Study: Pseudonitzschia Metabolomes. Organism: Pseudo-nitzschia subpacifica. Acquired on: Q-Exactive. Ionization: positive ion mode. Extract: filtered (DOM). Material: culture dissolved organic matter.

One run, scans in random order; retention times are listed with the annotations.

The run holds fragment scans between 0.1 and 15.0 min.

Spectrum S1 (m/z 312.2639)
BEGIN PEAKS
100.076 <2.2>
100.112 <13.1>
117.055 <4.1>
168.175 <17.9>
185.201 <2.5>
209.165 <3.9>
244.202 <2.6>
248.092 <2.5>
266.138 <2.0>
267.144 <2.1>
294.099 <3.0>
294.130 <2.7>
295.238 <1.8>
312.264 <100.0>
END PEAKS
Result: Composition C17H34N3O2+; not identified further. It comes off at 194 s.
Annotated peaks: 312.264 C17H34N3O2+ (precursor); 295.238 C17H31N2O2+; 244.202 C12H26N3O2+; 209.165 C12H21N2O+; 185.201 C11H25N2+; 168.175 C11H22N+; 100.112 C6H14N+; 100.076 C5H10NO+

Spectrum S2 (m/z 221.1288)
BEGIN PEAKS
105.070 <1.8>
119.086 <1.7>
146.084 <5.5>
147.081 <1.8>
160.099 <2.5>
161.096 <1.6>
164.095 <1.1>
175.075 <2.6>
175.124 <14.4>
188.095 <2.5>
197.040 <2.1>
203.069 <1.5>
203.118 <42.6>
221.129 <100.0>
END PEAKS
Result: Ion C12H17N2O2+, likely [M+H]+ of C12H16N2O2; structure open. It comes off at 145 s.
Annotated peaks: 221.129 C12H17N2O2+ (precursor); 203.118 C12H15N2O+; 175.124 C11H15N2+; 175.075 C11H11O2+; 147.081 C10H11O+; 146.084 C9H10N2+•; 119.086 C9H11+; 105.070 C8H9+

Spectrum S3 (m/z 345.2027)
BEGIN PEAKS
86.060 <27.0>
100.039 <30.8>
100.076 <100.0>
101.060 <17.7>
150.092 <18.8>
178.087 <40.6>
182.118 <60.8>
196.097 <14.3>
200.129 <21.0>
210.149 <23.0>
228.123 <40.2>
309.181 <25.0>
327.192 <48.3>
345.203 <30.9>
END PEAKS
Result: Ion C16H29N2O6+, likely [M+H]+ of C16H28N2O6; structure open. It comes off at 236 s.
Annotated peaks: 345.203 C16H29N2O6+ (precursor); 327.192 C16H27N2O5+; 309.181 C16H25N2O4+; 228.123 C11H18NO4+; 210.149 C12H20NO2+; 200.129 C10H18NO3+; 196.097 C10H14NO3+; 182.118 C10H16NO2+; 178.087 C10H12NO2+; 150.092 C9H12NO+; 101.060 C5H9O2+; 100.076 C5H10NO+; 100.039 C4H6NO2+; 86.060 C4H8NO+

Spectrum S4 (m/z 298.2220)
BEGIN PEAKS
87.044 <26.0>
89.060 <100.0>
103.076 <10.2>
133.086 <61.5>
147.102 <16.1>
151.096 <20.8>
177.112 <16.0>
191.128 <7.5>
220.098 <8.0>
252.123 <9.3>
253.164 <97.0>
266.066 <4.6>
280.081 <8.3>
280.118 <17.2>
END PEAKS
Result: Ion C13H32NO6+, likely [M+NH4]+ of C13H28O6; structure open. It comes off at 182 s.
Annotated peaks: 253.164 C11H25O6+; 151.096 C6H15O4+; 147.102 C7H15O3+; 133.086 C6H13O3+; 103.076 C5H11O2+; 89.060 C4H9O2+; 87.044 C4H7O2+

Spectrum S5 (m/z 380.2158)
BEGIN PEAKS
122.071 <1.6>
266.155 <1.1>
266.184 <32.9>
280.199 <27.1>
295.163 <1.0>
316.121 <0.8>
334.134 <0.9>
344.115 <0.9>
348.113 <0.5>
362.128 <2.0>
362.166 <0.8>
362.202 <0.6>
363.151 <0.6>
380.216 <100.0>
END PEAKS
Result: Ion C17H31N3NaO5+, likely [M+Na]+ of C17H31N3O5; structure open. It comes off at 217 s.
Annotated peaks: 380.216 C17H31N3NaO5+ (precursor); 280.199 C13H27N3NaO2+; 266.184 C12H25N3NaO2+; 122.071 C6H8N3+

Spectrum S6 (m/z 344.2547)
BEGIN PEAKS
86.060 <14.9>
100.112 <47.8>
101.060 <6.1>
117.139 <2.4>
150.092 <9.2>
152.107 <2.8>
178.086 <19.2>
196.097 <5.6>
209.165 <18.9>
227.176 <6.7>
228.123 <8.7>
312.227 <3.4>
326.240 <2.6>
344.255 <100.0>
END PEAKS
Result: Ion C17H34N3O4+, likely [M+H]+ of C17H33N3O4; structure open. It comes off at 184 s.
Annotated peaks: 344.255 C17H34N3O4+ (precursor); 228.123 C11H18NO4+; 227.176 C12H23N2O2+; 209.165 C12H21N2O+; 178.086 C10H12NO2+; 152.107 C9H14NO+; 150.092 C9H12NO+; 117.139 C6H17N2+; 101.060 C5H9O2+; 100.112 C6H14N+; 86.060 C4H8NO+

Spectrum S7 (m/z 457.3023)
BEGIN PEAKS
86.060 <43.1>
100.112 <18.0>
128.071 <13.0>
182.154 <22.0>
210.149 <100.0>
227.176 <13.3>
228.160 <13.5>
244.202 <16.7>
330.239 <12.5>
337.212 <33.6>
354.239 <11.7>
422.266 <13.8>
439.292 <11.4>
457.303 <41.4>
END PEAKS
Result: Ion C22H41N4O6+, likely [M+H]+ of C22H40N4O6; structure open. It comes off at 230 s.
Annotated peaks: 457.303 C22H41N4O6+ (precursor); 439.292 C22H39N4O5+; 422.266 C22H36N3O5+; 354.239 C18H32N3O4+; 337.212 C18H29N2O4+; 330.239 C16H32N3O4+; 244.202 C12H26N3O2+; 228.160 C12H22NO3+; 227.176 C12H23N2O2+; 210.149 C12H20NO2+; 182.154 C11H20NO+; 128.071 C6H10NO2+; 100.112 C6H14N+; 86.060 C4H8NO+
Possible structures for C22H40N4O6 [M+H]+ (probability): NC(=O)CCCCC(=O)NCCCCCCNC(=O)CCCCC(=O)NCCCC(=O)O (in silico), p=0.16; none of these, p=0.84

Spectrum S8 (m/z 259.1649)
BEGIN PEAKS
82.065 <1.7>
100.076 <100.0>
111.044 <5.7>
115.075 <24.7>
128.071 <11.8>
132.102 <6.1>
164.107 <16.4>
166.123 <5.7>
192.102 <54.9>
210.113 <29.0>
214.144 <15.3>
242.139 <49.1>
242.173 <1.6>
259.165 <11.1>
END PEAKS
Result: Ion C12H23N2O4+, likely [M+H]+ of C12H22N2O4; structure open. It comes off at 203 s.
Annotated peaks: 259.165 C12H23N2O4+ (precursor); 242.139 C12H20NO4+; 214.144 C11H20NO3+; 210.113 C11H16NO3+; 192.102 C11H14NO2+; 166.123 C10H16NO+; 164.107 C10H14NO+; 132.102 C6H14NO2+; 128.071 C6H10NO2+; 115.075 C6H11O2+; 111.044 C6H7O2+; 100.076 C5H10NO+

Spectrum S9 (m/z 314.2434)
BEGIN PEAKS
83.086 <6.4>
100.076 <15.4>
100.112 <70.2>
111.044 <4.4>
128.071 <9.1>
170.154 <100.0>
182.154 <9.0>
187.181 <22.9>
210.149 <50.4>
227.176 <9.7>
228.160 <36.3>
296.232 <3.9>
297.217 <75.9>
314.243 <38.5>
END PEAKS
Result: Ion C16H32N3O3+, likely [M+H]+ of C16H31N3O3; structure open. Likely class: Fatty Acyls. It comes off at 259 s.
Annotated peaks: 314.243 C16H32N3O3+ (precursor); 297.217 C16H29N2O3+; 228.160 C12H22NO3+; 227.176 C12H23N2O2+; 210.149 C12H20NO2+; 187.181 C10H23N2O+; 182.154 C11H20NO+; 170.154 C10H20NO+; 128.071 C6H10NO2+; 111.044 C6H7O2+; 100.112 C6H14N+; 100.076 C5H10NO+; 83.086 C6H11+

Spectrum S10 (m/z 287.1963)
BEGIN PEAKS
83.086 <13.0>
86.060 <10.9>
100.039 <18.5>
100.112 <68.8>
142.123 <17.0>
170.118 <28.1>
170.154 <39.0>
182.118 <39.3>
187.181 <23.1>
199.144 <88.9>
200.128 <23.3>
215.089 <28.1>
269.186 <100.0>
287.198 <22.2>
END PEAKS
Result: Ion C14H27N2O4+, likely [M+H]+ of C14H26N2O4; structure open. It comes off at 265 s.
Annotated peaks: 287.198 C14H27N2O4+ (precursor); 269.186 C14H25N2O3+; 200.128 C10H18NO3+; 199.144 C10H19N2O2+; 187.181 C10H23N2O+; 182.118 C10H16NO2+; 170.154 C10H20NO+; 170.118 C9H16NO2+; 142.123 C8H16NO+; 100.112 C6H14N+; 100.039 C4H6NO2+; 86.060 C4H8NO+; 83.086 C6H11+

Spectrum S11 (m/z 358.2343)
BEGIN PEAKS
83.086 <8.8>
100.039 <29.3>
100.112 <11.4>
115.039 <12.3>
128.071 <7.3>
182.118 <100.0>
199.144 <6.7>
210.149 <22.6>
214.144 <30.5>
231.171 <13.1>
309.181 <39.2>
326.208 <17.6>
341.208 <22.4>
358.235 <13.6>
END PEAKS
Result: Composition C17H32N3O5+; not identified further. It comes off at 237 s.
Annotated peaks: 358.235 C17H32N3O5+ (precursor); 341.208 C17H29N2O5+; 326.208 C16H28N3O4+; 309.181 C16H25N2O4+; 231.171 C11H23N2O3+; 214.144 C11H20NO3+; 210.149 C12H20NO2+; 199.144 C10H19N2O2+; 182.118 C10H16NO2+; 128.071 C6H10NO2+; 115.039 C5H7O3+; 100.112 C6H14N+; 100.039 C4H6NO2+; 83.086 C6H11+

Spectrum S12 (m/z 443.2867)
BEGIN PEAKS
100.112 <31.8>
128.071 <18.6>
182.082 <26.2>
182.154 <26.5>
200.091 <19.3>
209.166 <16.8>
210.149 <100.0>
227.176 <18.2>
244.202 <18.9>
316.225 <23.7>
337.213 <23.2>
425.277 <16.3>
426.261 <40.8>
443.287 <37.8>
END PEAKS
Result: Ion C21H39N4O6+, likely [M+H]+ of C21H38N4O6; structure open. It comes off at 220 s.
Annotated peaks: 443.287 C21H39N4O6+ (precursor); 426.261 C21H36N3O6+; 425.277 C21H37N4O5+; 337.213 C18H29N2O4+; 244.202 C12H26N3O2+; 227.176 C12H23N2O2+; 210.149 C12H20NO2+; 209.166 C12H21N2O+; 200.091 C9H14NO4+; 182.154 C11H20NO+; 182.082 C9H12NO3+; 128.071 C6H10NO2+; 100.112 C6H14N+

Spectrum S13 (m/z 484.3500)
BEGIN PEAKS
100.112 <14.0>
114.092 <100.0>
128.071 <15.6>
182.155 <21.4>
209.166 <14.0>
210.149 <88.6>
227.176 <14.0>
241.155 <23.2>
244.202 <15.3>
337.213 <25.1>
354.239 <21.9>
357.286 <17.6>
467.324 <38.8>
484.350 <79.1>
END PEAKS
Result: Ion C24H46N5O5+, likely [M+H]+ of C24H45N5O5; structure open. It comes off at 236 s.
Annotated peaks: 484.350 C24H46N5O5+ (precursor); 467.324 C24H43N4O5+; 357.286 C18H37N4O3+; 354.239 C18H32N3O4+; 337.213 C18H29N2O4+; 244.202 C12H26N3O2+; 241.155 C12H21N2O3+; 227.176 C12H23N2O2+; 210.149 C12H20NO2+; 209.166 C12H21N2O+; 182.155 C11H20NO+; 128.071 C6H10NO2+; 114.092 C6H12NO+; 100.112 C6H14N+

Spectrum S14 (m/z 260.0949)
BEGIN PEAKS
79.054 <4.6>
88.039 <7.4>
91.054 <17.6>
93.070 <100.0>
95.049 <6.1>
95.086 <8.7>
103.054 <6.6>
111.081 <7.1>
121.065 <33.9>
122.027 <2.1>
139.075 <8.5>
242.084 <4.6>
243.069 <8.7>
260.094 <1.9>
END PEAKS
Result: Composition C11H18NO4S+; not identified further. It comes off at 195 s.
Annotated peaks: 260.094 C11H18NO4S+ (precursor); 243.069 C11H15O4S+; 242.084 C11H16NO3S+; 139.075 C8H11O2+; 121.065 C8H9O+; 111.081 C7H11O+; 103.054 C8H7+; 95.086 C7H11+; 95.049 C6H7O+; 93.070 C7H9+; 91.054 C7H7+; 88.039 C3H6NO2+; 79.054 C6H7+

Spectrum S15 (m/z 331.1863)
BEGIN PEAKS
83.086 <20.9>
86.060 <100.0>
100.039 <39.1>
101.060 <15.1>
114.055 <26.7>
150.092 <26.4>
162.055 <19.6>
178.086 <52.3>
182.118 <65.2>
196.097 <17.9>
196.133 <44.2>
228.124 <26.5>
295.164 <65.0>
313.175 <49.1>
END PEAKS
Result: Ion C15H27N2O6+, likely [M+H]+ of C15H26N2O6; structure open. It comes off at 216 s.
Annotated peaks: 313.175 C15H25N2O5+; 228.124 C11H18NO4+; 196.133 C11H18NO2+; 196.097 C10H14NO3+; 182.118 C10H16NO2+; 178.086 C10H12NO2+; 162.055 C9H8NO2+; 150.092 C9H12NO+; 114.055 C5H8NO2+; 101.060 C5H9O2+; 100.039 C4H6NO2+; 86.060 C4H8NO+; 83.086 C6H11+
Possible structures for C15H26N2O6 [M+H]+ (probability): O=C(O)CCCC(=O)NCCCCCCNC(=O)CCC(=O)O (in silico), p=0.09; O=C(O)CCCC(=O)NCCCCCNC(=O)CCCC(=O)O, p=0.05; none of these, p=0.86

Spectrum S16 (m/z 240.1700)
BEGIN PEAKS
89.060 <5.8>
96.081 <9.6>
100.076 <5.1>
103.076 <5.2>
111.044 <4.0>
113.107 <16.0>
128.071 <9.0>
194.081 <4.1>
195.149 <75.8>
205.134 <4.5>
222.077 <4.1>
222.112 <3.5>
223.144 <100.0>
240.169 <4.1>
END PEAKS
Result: Composition C12H22N3O2+; not identified further. It comes off at 190 s.
Annotated peaks: 240.169 C12H22N3O2+ (precursor); 223.144 C12H19N2O2+; 205.134 C12H17N2O+; 195.149 C11H19N2O+; 128.071 C6H10NO2+; 113.107 C6H13N2+; 103.076 C5H11O2+; 100.076 C5H10NO+; 96.081 C6H10N+
Possible structures for C12H21N3O2 [M+H]+ (probability): N#CCCCCCNC(=O)CCCCC(N)=O (in silico), p=0.15; none of these, p=0.85

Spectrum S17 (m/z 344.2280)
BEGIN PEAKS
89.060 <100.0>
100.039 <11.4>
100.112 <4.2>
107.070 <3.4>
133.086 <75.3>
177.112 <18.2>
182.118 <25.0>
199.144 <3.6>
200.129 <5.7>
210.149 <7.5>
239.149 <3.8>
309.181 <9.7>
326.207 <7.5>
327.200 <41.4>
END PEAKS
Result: Composition C14H34NO8+; not identified further. It comes off at 193 s.
Annotated peaks: 210.149 C12H20NO2+; 182.118 C10H16NO2+; 177.112 C8H17O4+; 133.086 C6H13O3+; 89.060 C4H9O2+

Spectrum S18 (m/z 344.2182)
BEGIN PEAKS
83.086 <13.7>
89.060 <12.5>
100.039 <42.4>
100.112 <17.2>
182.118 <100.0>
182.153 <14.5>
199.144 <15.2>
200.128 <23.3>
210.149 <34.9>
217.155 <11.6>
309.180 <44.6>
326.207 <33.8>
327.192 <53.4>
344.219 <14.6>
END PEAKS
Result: Ion C16H30N3O5+, likely [M+H]+ of C16H29N3O5; structure open. It comes off at 197 s.
Annotated peaks: 344.219 C16H30N3O5+ (precursor); 327.192 C16H27N2O5+; 326.207 C16H28N3O4+; 309.180 C16H25N2O4+; 217.155 C10H21N2O3+; 210.149 C12H20NO2+; 200.128 C10H18NO3+; 199.144 C10H19N2O2+; 182.153 C11H20NO+; 182.118 C10H16NO2+; 100.112 C6H14N+; 100.039 C4H6NO2+; 89.060 C4H9O2+; 83.086 C6H11+

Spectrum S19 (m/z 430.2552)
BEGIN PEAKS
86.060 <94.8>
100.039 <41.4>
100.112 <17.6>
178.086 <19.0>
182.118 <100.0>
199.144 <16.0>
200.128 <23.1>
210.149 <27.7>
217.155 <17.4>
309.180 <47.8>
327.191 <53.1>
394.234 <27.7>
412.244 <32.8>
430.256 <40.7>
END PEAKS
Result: Ion C20H36N3O7+, likely [M+H]+ of C20H35N3O7; structure open. It comes off at 231 s.
Annotated peaks: 430.256 C20H36N3O7+ (precursor); 412.244 C20H34N3O6+; 394.234 C20H32N3O5+; 327.191 C16H27N2O5+; 309.180 C16H25N2O4+; 217.155 C10H21N2O3+; 210.149 C12H20NO2+; 200.128 C10H18NO3+; 199.144 C10H19N2O2+; 182.118 C10H16NO2+; 178.086 C10H12NO2+; 100.112 C6H14N+; 100.039 C4H6NO2+; 86.060 C4H8NO+
Possible structures for C20H35N3O7 [M+H]+ (probability): O=C(O)CCCNC(=O)CCCCC(=O)NCCCCCCNC(=O)CCC(=O)O (in silico), p=0.17; none of these, p=0.83

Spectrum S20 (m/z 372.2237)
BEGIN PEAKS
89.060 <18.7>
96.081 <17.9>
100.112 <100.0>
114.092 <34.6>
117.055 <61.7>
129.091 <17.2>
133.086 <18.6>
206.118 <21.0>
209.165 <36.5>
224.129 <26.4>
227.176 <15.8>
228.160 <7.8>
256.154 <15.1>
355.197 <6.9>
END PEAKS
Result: Composition C15H34NO9+; not identified further. It comes off at 246 s.
Annotated peaks: 355.197 C15H31O9+; 256.154 C13H22NO4+; 228.160 C12H22NO3+; 224.129 C12H18NO3+; 133.086 C6H13O3+; 129.091 C7H13O2+; 117.055 C5H9O3+; 89.060 C4H9O2+

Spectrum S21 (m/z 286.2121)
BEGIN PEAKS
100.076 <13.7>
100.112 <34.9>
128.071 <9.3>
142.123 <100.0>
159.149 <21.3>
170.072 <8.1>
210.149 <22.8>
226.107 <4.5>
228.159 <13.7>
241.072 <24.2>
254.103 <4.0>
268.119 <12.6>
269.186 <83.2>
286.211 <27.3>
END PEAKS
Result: Ion C14H28N3O3+, likely [M+H]+ of C14H27N3O3; structure open. It comes off at 195 s.
Annotated peaks: 286.211 C14H28N3O3+ (precursor); 269.186 C14H25N2O3+; 228.159 C12H22NO3+; 210.149 C12H20NO2+; 159.149 C8H19N2O+; 142.123 C8H16NO+; 128.071 C6H10NO2+; 100.112 C6H14N+; 100.076 C5H10NO+

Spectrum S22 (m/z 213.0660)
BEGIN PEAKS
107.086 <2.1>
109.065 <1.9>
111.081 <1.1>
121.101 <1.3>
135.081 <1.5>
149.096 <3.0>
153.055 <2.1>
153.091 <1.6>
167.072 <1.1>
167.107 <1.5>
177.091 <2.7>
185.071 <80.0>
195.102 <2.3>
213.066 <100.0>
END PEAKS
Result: Ion C12H9N2O2+, likely [M+H]+ of C12H8N2O2; structure open. It comes off at 225 s.
Annotated peaks: 213.066 C12H9N2O2+ (precursor); 185.071 C11H9N2O+
Possible structures for C12H8N2O2 [M+H]+ (probability): 9H-pyrido[3,4-b]indole-3-carboxylic acid, O=C(O)c1cc2c(cn1)[nH]c1ccccc12, p=0.22; none of these, p=0.78

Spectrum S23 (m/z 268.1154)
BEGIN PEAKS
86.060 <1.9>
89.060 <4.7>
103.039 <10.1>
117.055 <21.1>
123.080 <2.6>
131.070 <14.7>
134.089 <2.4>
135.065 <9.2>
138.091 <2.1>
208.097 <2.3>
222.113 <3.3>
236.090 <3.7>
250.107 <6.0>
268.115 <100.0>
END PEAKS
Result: Ion C11H19NNaO5+, likely [M+Na]+ of C11H19NO5; structure open. Another ion of the same compound would help confirm this. It comes off at 221 s.
Annotated peaks: 268.115 C11H19NNaO5+ (precursor); 236.090 C10H15NNaO4+; 208.097 C11H14NO3+; 138.091 C8H12NO+; 135.065 C5H11O4+; 131.070 C6H11O3+; 123.080 C8H11O+; 117.055 C5H9O3+; 103.039 C4H7O3+; 89.060 C4H9O2+; 86.060 C4H8NO+

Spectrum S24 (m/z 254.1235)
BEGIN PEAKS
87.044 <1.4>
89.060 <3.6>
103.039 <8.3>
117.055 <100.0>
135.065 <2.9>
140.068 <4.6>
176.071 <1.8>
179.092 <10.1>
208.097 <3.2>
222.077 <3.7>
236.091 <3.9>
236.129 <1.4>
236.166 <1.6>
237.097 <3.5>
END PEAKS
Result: Ion C9H20NO7+, likely [M+NH4]+ of C9H16O7; structure open. It comes off at 177 s.
Annotated peaks: 179.092 C7H15O5+; 117.055 C5H9O3+; 103.039 C4H7O3+

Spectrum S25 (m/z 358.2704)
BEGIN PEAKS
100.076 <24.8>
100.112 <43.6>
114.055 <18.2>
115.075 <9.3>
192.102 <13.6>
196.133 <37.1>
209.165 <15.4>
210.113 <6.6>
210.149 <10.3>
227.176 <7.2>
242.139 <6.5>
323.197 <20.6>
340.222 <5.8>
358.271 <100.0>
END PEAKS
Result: Best formula C18H35N3O4 as [M+H]+; not identified further. It comes off at 213 s.
Annotated peaks: 358.271 C18H36N3O4+ (precursor); 242.139 C12H20NO4+; 227.176 C12H23N2O2+; 210.149 C12H20NO2+; 209.165 C12H21N2O+; 196.133 C11H18NO2+; 192.102 C11H14NO2+; 115.075 C6H11O2+; 114.055 C5H8NO2+; 100.112 C6H14N+; 100.076 C5H10NO+
